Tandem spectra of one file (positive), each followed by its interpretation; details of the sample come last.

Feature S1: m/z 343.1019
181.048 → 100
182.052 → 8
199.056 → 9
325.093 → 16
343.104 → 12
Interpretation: Ion formula C15H19O9+; adduct and structure open. Retention 3.1 min.
Assigned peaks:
- 181.048 = C9H9O4+
- 325.093 = C15H17O8+ (H2O lost)
- 343.104 = precursor

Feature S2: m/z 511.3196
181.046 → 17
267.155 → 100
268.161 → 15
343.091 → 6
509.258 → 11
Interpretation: Ion formula C26H48NaO8+; adduct and structure open. Retention 3.1 min.
Assigned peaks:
- 181.046 = C7H10NaO4+
- 267.155 = C13H24NaO4+

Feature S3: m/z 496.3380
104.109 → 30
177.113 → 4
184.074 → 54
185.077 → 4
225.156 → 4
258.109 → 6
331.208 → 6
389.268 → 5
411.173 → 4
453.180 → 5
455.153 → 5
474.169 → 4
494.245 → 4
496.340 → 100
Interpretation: Ion formula C24H51NO7P+; adduct and structure open. Retention 5.9 min.
Assigned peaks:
- 258.109 = C8H21NO6P+
- 496.340 = precursor

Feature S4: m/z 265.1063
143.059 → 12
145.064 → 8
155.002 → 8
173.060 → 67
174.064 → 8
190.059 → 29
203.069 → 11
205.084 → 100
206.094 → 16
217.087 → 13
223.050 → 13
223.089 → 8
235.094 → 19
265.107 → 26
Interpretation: Ion formula C14H17O5+; adduct and structure open. Retention 3.8 min.
Assigned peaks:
- 145.064 = C10H9O+
- 173.060 = C11H9O2+ (C3H8O3 lost)
- 203.069 = C12H11O3+ (C2H6O2 lost)
- 205.084 = C12H13O3+ (C2H4O2 lost)
- 206.094 = C12H14O3+•
- 217.087 = C13H13O3+ (CH4O2 lost)
- 235.094 = C13H15O4+ (CH2O lost)
- 265.107 = precursor

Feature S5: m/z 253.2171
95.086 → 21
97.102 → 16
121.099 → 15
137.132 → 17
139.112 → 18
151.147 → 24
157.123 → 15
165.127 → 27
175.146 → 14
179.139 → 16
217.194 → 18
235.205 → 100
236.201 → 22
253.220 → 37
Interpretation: Ion formula C16H29O2+; adduct and structure open. Retention 5.8 min.
Assigned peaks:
- 95.086 = C7H11+
- 97.102 = C7H13+
- 137.132 = C10H17+
- 139.112 = C9H15O+
- 151.147 = C11H19+
- 157.123 = C9H17O2+ (C7H12 lost)
- 165.127 = C11H17O+ (C5H12O lost)
- 217.194 = C16H25+ (2 H2O lost)
- 235.205 = C16H27O+ (H2O lost)

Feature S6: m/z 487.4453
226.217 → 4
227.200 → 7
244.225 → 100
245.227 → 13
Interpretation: Ion formula C28H59N2O4+; adduct and structure open. Retention 5.4 min.
Assigned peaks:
- 226.217 = C14H28NO+
- 227.200 = C14H27O2+
- 244.225 = C14H30NO2+

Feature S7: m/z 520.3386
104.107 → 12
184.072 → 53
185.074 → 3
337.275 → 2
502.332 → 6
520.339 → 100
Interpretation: [M+H]+ of LPC 18:2, C26H50NO7P (rule-based lipid annotation). Retention 5.7 min.
Assigned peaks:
- 104.107 = C5H14NO+
- 184.072 = C5H15NO4P+
- 520.339 = precursor

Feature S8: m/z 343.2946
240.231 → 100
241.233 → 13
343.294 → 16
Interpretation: Ion formula C19H39N2O3+; adduct and structure open. Likely class: Carboxylic acids and derivatives. Retention 4.7 min.
Assigned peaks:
- 240.231 = C15H30NO+
- 343.294 = precursor

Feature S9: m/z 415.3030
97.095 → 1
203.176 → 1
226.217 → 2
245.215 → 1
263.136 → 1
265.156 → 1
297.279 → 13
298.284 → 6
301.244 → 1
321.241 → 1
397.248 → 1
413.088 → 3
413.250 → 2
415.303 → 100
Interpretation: C21H44NaO6+; most likely C21H44O6 as [M+Na]+. No structure assigned. Likely class: Organooxygen compounds. This ion alone may not settle the call. Retention 6.3 min.
Assigned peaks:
- 297.279 = C19H37O2+
- 415.303 = precursor

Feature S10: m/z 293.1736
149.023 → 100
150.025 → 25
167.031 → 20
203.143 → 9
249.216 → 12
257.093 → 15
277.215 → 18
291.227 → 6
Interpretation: C17H25O4+; most likely C17H24O4 as [M+H]+. No structure assigned. Likely class: Benzene and substituted derivatives. Retention 6.2 min.
Assigned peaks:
- 149.023 = C8H5O3+
- 203.143 = C14H19O+ (C3H6O3 lost)
Structure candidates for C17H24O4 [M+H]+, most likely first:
- monoisononyl phthalate, CC(C)CCCCCCOC(=O)c1ccccc1C(=O)O (0.13)
- 2-nonoxycarbonylbenzoic acid, CCCCCCCCCOC(=O)c1ccccc1C(=O)O (0.09)
- 2-{[(3-ethylheptan-2-yl)oxy]carbonyl}benzoic acid, CCCCC(CC)C(C)OC(=O)c1ccccc1C(=O)O (0.04)
- not listed (0.74)

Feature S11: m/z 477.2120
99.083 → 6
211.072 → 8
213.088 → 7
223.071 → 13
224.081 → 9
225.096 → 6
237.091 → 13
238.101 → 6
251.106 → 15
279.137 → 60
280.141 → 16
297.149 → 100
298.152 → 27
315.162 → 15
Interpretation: C25H33O9+; most likely C25H32O9 as [M+H]+. No structure assigned. Retention 3.5 min.
Assigned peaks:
- 225.096 = C8H17O7+
- 237.091 = C16H13O2+
- 251.106 = C17H15O2+
- 279.137 = C19H19O2+
- 297.149 = C19H21O3+

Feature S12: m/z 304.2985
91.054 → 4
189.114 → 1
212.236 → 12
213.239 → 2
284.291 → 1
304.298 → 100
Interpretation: Benzododecinium, CCCCCCCCCCCC[N+](C)(C)Cc1ccccc1 or a close isomer (C21H38N, [M]+). Likely class: Benzene and substituted derivatives. Retention 5.7 min.
Assigned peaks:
- 91.054 = C7H7+
- 212.236 = C14H30N+ (C7H8 lost)
- 304.298 = precursor
Structure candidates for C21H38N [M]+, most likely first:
- Benzododecinium, CCCCCCCCCCCC[N+](C)(C)Cc1ccccc1 (0.96)
- not listed (0.04)

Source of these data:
Source: Homo sapiens
Mass spectrometer: maXis
Preparation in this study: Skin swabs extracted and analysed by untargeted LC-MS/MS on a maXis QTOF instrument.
Material: skin swab
Clinical group: healthy
Data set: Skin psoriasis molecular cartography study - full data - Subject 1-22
